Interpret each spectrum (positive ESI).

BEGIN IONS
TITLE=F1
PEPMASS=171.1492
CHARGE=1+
171.1493 999 C9H19N2O+ precursor
154.1227 171 C9H16NO+ (loss of NH3)
96.0808 122 C6H10N+ (loss of C3H9NO)
153.1387 67 C9H17N2+ (loss of H2O)
113.1074 60 C6H13N2+ (loss of C3H6O)
114.0914 41 C6H12NO+ (loss of C3H7N)
82.0653 24 C5H8N+ (loss of C4H11NO)
79.0544 17 C6H7+ (loss of C3H12N2O)
136.1122 15 C9H14N+ (loss of H2O + NH3)
81.0575 13
94.0652 11 C6H8N+ (loss of C3H11NO)
119.0856 10
95.0855 10 C7H11+ (loss of C2H8N2O)
88.9526 8
122.0964 8 C8H12N+ (loss of CH7NO)
109.1012 7 C8H13+ (loss of CH6N2O)
97.0761 6
81.0701 5
END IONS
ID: The ion is C9H19N2O+. Confidence 1.00. It comes off at 0.4 min.

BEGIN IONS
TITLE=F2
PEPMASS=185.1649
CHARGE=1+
185.1649 999 C10H21N2O+ precursor
112.0757 439 C6H10NO+ (loss of C4H11N)
123.1168 339 C9H15+ (loss of CH6N2O)
168.1383 131 C10H18NO+ (loss of NH3)
84.9598 97
143.9969 26
102.9703 21
94.0652 19 C6H8N+ (loss of C4H13NO)
81.0701 19 C6H9+
84.0809 17
117.9797 15
83.0493 12
162.0073 12
116.9718 9
125.9862 8
120.9809 7
95.0490 6
140.1434 5
END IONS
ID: The ion is C10H21N2O+. May be an in-source fragment. Confidence 0.96. It comes off at 0.4 min.

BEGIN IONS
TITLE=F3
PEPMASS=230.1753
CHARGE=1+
230.1753 999 C12H24NO3+ precursor
130.0864 736 C6H12NO2+
90.0551 197 C3H8NO2+
123.1165 52 C9H15+
85.0648 51 C5H9O+
174.1129 32 C8H16NO3+ (loss of C4H8)
84.0811 21
END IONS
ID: Likely formula C12H23NO3 ([M+H]+, ion C12H24NO3+). Confidence 0.90. It comes off at 0.4 min.
Candidates for C12H23NO3 [M+H]+, with the chance of each: CC1(C)CC(O)CC(C)(C)N1CCC(=O)O, p=17%; CC(=O)CON1C(C)(C)CC(O)CC1(C)C, p=5%; COC(=O)CN1C(C)(C)CC(O)CC1(C)C, p=3%; something else, p=75%

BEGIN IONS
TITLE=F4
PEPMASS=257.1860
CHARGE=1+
257.1861 999 C13H25N2O3+ precursor
123.1169 162 C9H15+
156.1021 150 C8H14NO2+
140.1434 91 C9H18N+
184.0968 59 C9H14NO3+ (loss of C4H11N)
229.1915 39 C12H25N2O2+ (loss of CO)
240.1604 35 C13H22NO3+ (loss of NH3)
163.1231 19 C10H15N2+ (loss of C3H10O3)
134.0964 17 C9H12N+
81.0700 14 C6H9+
100.0394 13 C4H6NO2+
138.0915 12 C8H12NO+
140.0683 12
96.0809 10 C6H10N+
118.0499 10 C4H8NO3+
84.9600 7
END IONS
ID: Likely formula C13H24N2O3 ([M+H]+, ion C13H25N2O3+). Confidence 0.98. It comes off at 0.4 min.
Candidates for C13H24N2O3 [M+H]+, with the chance of each: CC1(C)CC(N(C=O)CCC(=O)O)CC(C)(C)N1 (in silico), p=12%; CC1(C)CC(NC(=O)CCC(=O)O)CC(C)(C)N1, p=10%; something else, p=78%

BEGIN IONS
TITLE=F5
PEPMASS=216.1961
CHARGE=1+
216.1961 999 C12H26NO2+ precursor
116.1071 431 C6H14NO+
76.0760 171 C3H10NO+
85.0650 23 C5H9O+
123.1168 21 C9H15+ (loss of C3H11NO2)
84.0809 16
160.1336 14
157.0262 10
102.0915 7
81.0702 7
END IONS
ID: The ion is C12H26NO2+. Confidence 1.00. It comes off at 0.5 min.

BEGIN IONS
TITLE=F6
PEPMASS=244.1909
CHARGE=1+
244.1910 999 C13H26NO3+ precursor
144.1020 560 C7H14NO2+
87.0442 238 C4H7O2+
104.0707 166 C4H10NO2+
85.0649 49 C5H9O+
188.1280 34 C9H18NO3+ (loss of C4H8)
123.1167 33 C9H15+
84.0812 14
81.0704 10
174.8578 9
106.0868 7
111.9364 7
100.0019 6
END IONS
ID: Likely formula C13H25NO3 ([M+H]+, ion C13H26NO3+). Class: Piperidines. Confidence 0.99. It comes off at 0.5 min.
Candidates for C13H25NO3 [M+H]+, with the chance of each: CC(=O)OCCN1C(C)(C)CC(O)CC1(C)C (in silico), p=13%; CC1(C)CC(O)CC(C)(C)N1CCCC(=O)O, p=6%; something else, p=81%

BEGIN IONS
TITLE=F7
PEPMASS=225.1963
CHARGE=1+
225.1964 999 C13H25N2O+ precursor
152.1072 357 C9H14NO+ (loss of C4H11N)
123.1169 119 C9H15+
208.1698 77 C13H22NO+ (loss of NH3)
134.0966 9
90.9766 8
81.0701 8
140.1431 7
170.9018 7
86.0601 7
114.9666 6
201.9710 5
END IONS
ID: Likely formula C13H24N2O ([M+H]+, ion C13H25N2O+). Confidence 0.96. It comes off at 0.6 min.
Candidates for C13H24N2O [M+H]+, with the chance of each: C=C(C)C(=O)NC1CC(C)(C)NC(C)(C)C1, p=47%; 1-(2,2,6,6-tetramethylpiperidin-4-yl)pyrrolidin-2-one, CC1(C)CC(N2CCCC2=O)CC(C)(C)N1, p=20%; N-(2,2,6,6-tetramethylpiperidin-4-yl)but-2-enamide, CC=CC(=O)NC1CC(C)(C)NC(C)(C)C1, p=6%; CC1(C)CC(NC(=O)C2CC2)CC(C)(C)N1, p=4%; something else, p=23%

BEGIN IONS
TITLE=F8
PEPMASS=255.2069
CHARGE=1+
255.2069 999 C14H27N2O2+ precursor
182.1178 130 C10H16NO2+ (loss of C4H11N)
213.9226 107
116.0707 73 C5H10NO2+
123.1169 63 C9H15+
140.1433 57 C9H18N+
238.1809 48 C14H24NO2+ (loss of NH3)
154.1228 31 C9H16NO+
231.9333 30
84.0812 24 C5H10N+
169.9325 19
END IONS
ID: The ion is C14H27N2O2+. Confidence 1.00. It comes off at 0.6 min.

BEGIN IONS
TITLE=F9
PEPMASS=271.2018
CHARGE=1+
271.2019 999 C14H27N2O3+ precursor
170.1177 134 C9H16NO2+
123.1169 132 C9H15+
140.1434 92 C9H18N+
198.1125 82 C10H16NO3+ (loss of C4H11N)
243.2065 48 C13H27N2O2+ (loss of CO)
254.1751 45 C14H24NO3+ (loss of NH3)
152.1075 17 C9H14NO+
84.0808 16 C5H10N+
81.0701 13 C6H9+
114.0552 12 C5H8NO2+
132.0656 8 C5H10NO3+
86.0600 6 C4H8NO+
130.0863 6 C6H12NO2+
END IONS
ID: Likely formula C14H26N2O3 ([M+H]+, ion C14H27N2O3+). Confidence 0.95. It comes off at 0.6 min.
Candidates for C14H26N2O3 [M+H]+, with the chance of each: CC1(C)CC(N(C=O)CCCC(=O)O)CC(C)(C)N1 (in silico), p=16%; CC1(C)CC(NC(=O)CCCC(=O)O)CC(C)(C)N1, p=5%; something else, p=79%

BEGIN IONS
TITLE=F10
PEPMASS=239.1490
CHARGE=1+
89.0598 999 C4H9O2+
133.0861 403 C6H13O3+
239.1492 113 C10H23O6+ precursor
177.1123 40
151.0968 36
90.9768 34
107.0704 30
195.1235 22
175.0636 17
END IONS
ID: The ion is C10H23O6+. Class: Organooxygen compounds. May be an in-source fragment. Confidence 1.00. It comes off at 1.0 min.

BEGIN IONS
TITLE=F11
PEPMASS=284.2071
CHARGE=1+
239.1491 999 C10H23O6+ (loss of C2H7N)
89.0598 579 C4H9O2+
133.0860 520 C6H13O3+
177.1123 96
195.1223 52 C8H19O5+ (loss of C4H11NO)
151.0963 51 C6H15O4+
107.0704 24
284.2067 23 C12H30NO6+ precursor
216.2135 16
216.1867 14
END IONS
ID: Likely formula C12H26O6 ([M+NH4]+, ion C12H30NO6+). Class: Organooxygen compounds. Confidence 0.92. It comes off at 1.0 min.
Candidates for C12H26O6 [M+NH4]+, with the chance of each: 3,6,9,12,15-Pentaoxaheptadecan-1-ol, CCOCCOCCOCCOCCOCCO, p=51%; something else, p=49%

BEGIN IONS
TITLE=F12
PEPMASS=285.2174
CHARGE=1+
285.2174 999 C15H29N2O3+ precursor
184.1333 128 C10H18NO2+
123.1169 127 C9H15+
212.1282 103 C11H18NO3+ (loss of C4H11N)
140.1433 96 C9H18N+
257.2225 49 C14H29N2O2+ (loss of CO)
268.1906 35 C15H26NO3+ (loss of NH3)
81.0702 14 C6H9+
166.1228 12 C10H16NO+
128.0706 11 C6H10NO2+
84.0809 11 C5H10N+
146.0816 9 C6H12NO3+
194.1174 7
144.1017 6 C7H14NO2+
END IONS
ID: Tentative composition C15H29N2O3+. Confidence 0.81. It comes off at 1.1 min.

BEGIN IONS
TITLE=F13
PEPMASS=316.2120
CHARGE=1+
102.0914 999 C5H12NO+
316.2121 589 C16H30NO5+ precursor
123.1169 229 C9H15+
81.0701 51 C6H9+
115.0390 37
128.1072 32
84.0811 30
184.1701 20
149.0599 14
133.0497 12
END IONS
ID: Likely formula C16H29NO5 ([M+H]+, ion C16H30NO5+). Class: Fatty Acyls. Confidence 0.91. It comes off at 2.1 min.
Candidates for C16H29NO5 [M+H]+, with the chance of each: COC(=O)CCC(=O)OCCN1C(C)(C)CC(O)CC1(C)C, p=11%; CC1(C)CC(OC(=O)CCCC(=O)O)CC(C)(C)N1CCO (in silico), p=3%; COC(=O)CCC(=O)OC1CC(C)(C)N(CCO)C(C)(C)C1 (in silico), p=3%; something else, p=83%

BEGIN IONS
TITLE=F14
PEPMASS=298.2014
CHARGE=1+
216.1232 999 C10H18NO4+ (loss of C6H10)
159.0653 195 C7H11O4+
298.2014 133 C16H28NO4+ precursor
102.0915 63 C5H12NO+
84.0809 58 C5H10N+
115.0391 51 C5H7O3+
99.0442 42 C5H7O2+
250.9386 14
232.9280 13
233.9314 11
END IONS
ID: The ion is C16H28NO4+. Confidence 1.00. It comes off at 2.4 min.

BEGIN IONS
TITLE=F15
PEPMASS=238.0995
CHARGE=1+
238.0995 999 C13H17ClNO+ precursor
125.0153 662 C7H6Cl+ chlorobenzyl
220.0891 542 C13H15ClN+ (loss of H2O)
207.0573 497 C12H12ClO+ (loss of CH5N)
179.0621 493 C11H12Cl+ (loss of C2H5NO)
163.0310 103 C10H8Cl+ (loss of C3H9NO)
189.0469 81 C12H10Cl+ (loss of CH7NO)
152.0263 63 C8H7ClN+ (loss of C5H10O)
165.0108 28
156.1381 22
173.9768 20
142.1505 18
121.0285 17
END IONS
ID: [M+H]+, C13H16ClNO, CNC1(c2ccccc2Cl)CCCCC1=O, Ketamine [level 2]. Compound class: Benzenoids / Benzene and substituted derivatives. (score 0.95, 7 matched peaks). It comes off at 2.4 min.

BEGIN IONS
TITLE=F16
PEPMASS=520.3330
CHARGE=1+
89.0598 999 C4H9O2+ (piece *CCOCCO)
133.0860 690 C6H13O3+ (piece *CCOCCOCCO)
177.1122 209 C8H17O4+ (piece *CCOCCOCCOCCO)
503.3062 141 C22H47O12+ (loss of NH3)
87.0442 94 C4H7O2+
221.1383 36 C10H21O5+ (piece *CCOCCOCCOCCOCCO)
131.0704 29 C6H11O3+
283.1754 20
107.0703 18
459.2812 18
175.0964 17 C8H15O4+
520.3311 14 C22H50NO12+ precursor
117.0911 13
239.1491 12
327.2005 11
END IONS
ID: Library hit: undecaethylene glycol; C22H46O12; [M+NH4]+; C(COCCOCCOCCOCCOCCOCCOCCOCCOCCO)OCCO. (Organic oxygen compounds > Organooxygen compounds). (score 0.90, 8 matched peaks). It comes off at 2.5 min.

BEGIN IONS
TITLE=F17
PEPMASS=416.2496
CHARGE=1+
89.0598 999 C4H9O2+
133.0861 684 C6H13O3+
371.2273 291 C16H35O9+ (loss of CH3NO)
177.1123 225 C8H17O4+
205.1077 68 C9H17O5+
399.2228 58 C17H35O10+ (loss of NH3)
327.1999 57
221.1378 54 C10H21O5+
167.9731 46
270.9431 39
END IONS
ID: Likely formula C17H34O10 ([M+NH4]+, ion C17H38NO10+). Confidence 0.93. It comes off at 2.6 min.
Candidates for C17H34O10 [M+NH4]+, with the chance of each: O=COCCOCCOCCOCCOCCOCCOCCOCCO (in silico), p=20%; something else, p=80%

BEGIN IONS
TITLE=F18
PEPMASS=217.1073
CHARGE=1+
155.0704 999 C8H11O3+ (loss of C2H6O2)
173.0810 949 C8H13O4+ (loss of C2H4O)
217.1071 705 C10H17O5+ precursor
111.0442 655 C6H7O2+
129.0548 186 C6H9O3+ (loss of C4H8O2)
101.0599 163 C5H9O2+
83.0493 161 C5H7O+
89.0598 121 C4H9O2+
199.0965 86 C10H15O4+ (loss of H2O)
127.0755 37
85.0650 32
89.0232 31
80.9480 27
87.0442 19
137.0596 18
147.0649 18
113.0590 17
111.0805 16
END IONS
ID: The ion is C10H17O5+. Confidence 0.99. It comes off at 2.6 min.

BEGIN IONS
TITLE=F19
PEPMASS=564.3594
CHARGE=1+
89.0598 999 C4H9O2+ (piece *CCOCCO)
133.0860 666 C6H13O3+ (piece *CCOCCOCCO)
177.1123 212 C8H17O4+ (piece *CCOCCOCCOCCO)
547.3332 103 C24H51O13+ (loss of NH3)
87.0442 102 C4H7O2+
131.0704 35 C6H11O3+
221.1390 30 C10H21O5+ (piece *CCOCCOCCOCCOCCO)
283.1754 22
107.0702 22
175.0967 19 C8H15O4+
117.0909 15 C6H13O2+
564.3593 13 C24H54NO13+ precursor
327.2014 11
END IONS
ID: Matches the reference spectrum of dodecaethylene glycol. Formula C24H50O13, ion [M+NH4]+, structure OCCOCCOCCOCCOCCOCCOCCOCCOCCOCCOCCOCCO. Class: Organooxygen compounds. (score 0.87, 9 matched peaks). It comes off at 2.6 min.

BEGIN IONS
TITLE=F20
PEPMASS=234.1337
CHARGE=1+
217.1073 999 C10H17O5+ (loss of NH3)
173.0810 444 C8H13O4+ (loss of C2H7NO)
155.0704 310 C8H11O3+ (loss of C2H9NO2)
111.0442 211 C6H7O2+
199.0971 78 C10H15O4+ (loss of H2O + NH3)
129.0546 65 C6H9O3+
89.0598 53 C4H9O2+
83.0493 36
101.0599 36
210.9506 19
127.0755 16
171.0660 14
83.0854 11
END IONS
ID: The ion is C10H20NO5+. Confidence 1.00. It comes off at 2.6 min.

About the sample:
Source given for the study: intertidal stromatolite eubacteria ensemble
Mass spectrometer: Q Exactive
Study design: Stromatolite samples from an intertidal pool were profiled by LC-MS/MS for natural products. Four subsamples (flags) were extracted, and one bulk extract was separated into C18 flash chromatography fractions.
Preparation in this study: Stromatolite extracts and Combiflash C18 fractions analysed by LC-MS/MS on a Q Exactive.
Setting: intertidal pool
Title: South African Stromatolites 03/18 Scoenmakerskop
